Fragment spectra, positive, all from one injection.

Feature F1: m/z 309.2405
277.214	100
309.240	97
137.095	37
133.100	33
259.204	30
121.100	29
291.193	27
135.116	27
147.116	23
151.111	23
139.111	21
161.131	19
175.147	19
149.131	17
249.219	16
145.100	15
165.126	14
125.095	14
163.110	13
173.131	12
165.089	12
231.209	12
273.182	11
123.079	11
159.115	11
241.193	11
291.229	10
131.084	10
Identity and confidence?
Composition C19H33O3+; not identified further. Likely class: Fatty Acyls. Observed at 562 s.
Peak assignments: 309.240 precursor; 291.229 C19H31O2+ (loss of H2O); 277.214 C18H29O2+ (loss of CH4O); 259.204 C18H27O+ (loss of CH6O2); 249.219 C17H29O+ (loss of C2H4O2); 241.193 C18H25+ (loss of CH8O3); 231.209 C17H27+ (loss of C2H6O3); 175.147 C13H19+; 165.126 C11H17O+; 165.089 C10H13O2+; 163.110 C11H15O+; 161.131 C12H17+; 159.115 C12H15+; 151.111 C10H15O+; 149.131 C11H17+; 147.116 C11H15+; 145.100 C11H13+; 139.111 C9H15O+; 137.095 C9H13O+; 135.116 C10H15+; 133.100 C10H13+; 131.084 C10H11+; 125.095 C8H13O+; 123.079 C8H11O+; 121.100 C9H13+

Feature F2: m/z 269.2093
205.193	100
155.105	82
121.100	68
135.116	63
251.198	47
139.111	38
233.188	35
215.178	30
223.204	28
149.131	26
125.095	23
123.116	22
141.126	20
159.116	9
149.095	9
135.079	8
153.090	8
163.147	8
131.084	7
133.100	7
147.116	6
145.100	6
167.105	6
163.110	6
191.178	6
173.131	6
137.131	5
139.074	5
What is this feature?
Composition C16H29O3+; not identified further. Observed at 566 s.
Peak assignments: 251.198 C16H27O2+ (loss of H2O); 233.188 C16H25O+ (loss of 2 H2O); 223.204 C15H27O+ (loss of CH2O2); 215.178 C16H23+ (loss of 3 H2O); 205.193 C15H25+ (loss of CH2O2 + H2O); 191.178 C14H23+ (loss of C2H6O3); 173.131 C13H17+ (loss of C3H12O3); 167.105 C10H15O2+; 163.147 C12H19+; 155.105 C9H15O2+; 153.090 C9H13O2+; 149.131 C11H17+; 147.116 C11H15+; 145.100 C11H13+; 141.126 C9H17O+; 139.111 C9H15O+; 139.074 C8H11O2+; 137.131 C10H17+; 135.116 C10H15+; 135.079 C9H11O+; 133.100 C10H13+; 131.084 C10H11+; 125.095 C8H13O+; 123.116 C9H15+; 121.100 C9H13+

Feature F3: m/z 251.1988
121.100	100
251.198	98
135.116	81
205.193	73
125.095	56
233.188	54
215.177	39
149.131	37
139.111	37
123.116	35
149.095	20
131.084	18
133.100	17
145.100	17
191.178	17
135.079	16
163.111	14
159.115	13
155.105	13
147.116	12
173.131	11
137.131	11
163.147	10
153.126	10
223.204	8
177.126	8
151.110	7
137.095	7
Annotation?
Composition C16H27O2+; not identified further. Possibly an in-source product of F2. Observed at 566 s.
Peak assignments: 251.198 precursor; 233.188 C16H25O+ (loss of H2O); 223.204 C15H27O+ (loss of CO); 215.177 C16H23+ (loss of 2 H2O); 205.193 C15H25+ (loss of CH2O2); 191.178 C14H23+ (loss of C2H4O2); 177.126 C12H17O+ (loss of C4H10O); 173.131 C13H17+ (loss of C3H10O2); 163.147 C12H19+ (loss of C4H8O2); 163.111 C11H15O+ (loss of C5H12O); 155.105 C9H15O2+ (loss of C7H12); 153.126 C10H17O+ (loss of C6H10O); 151.110 C10H15O+; 149.131 C11H17+; 149.095 C10H13O+; 147.116 C11H15+; 139.111 C9H15O+; 137.131 C10H17+; 137.095 C9H13O+; 135.116 C10H15+; 135.079 C9H11O+; 133.100 C10H13+; 131.084 C10H11+; 125.095 C8H13O+; 123.116 C9H15+; 121.100 C9H13+

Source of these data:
Listed for the study as a whole: Synechococcus, environmental samples
MS platform: Orbitrap Fusion
Preparation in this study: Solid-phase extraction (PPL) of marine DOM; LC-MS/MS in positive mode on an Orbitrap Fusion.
Sample metadata: method: positive mode MS2, Orbitrap Fusion; material: algal extract
Data set: DOM Interlab-LCMS 2021 - lab20
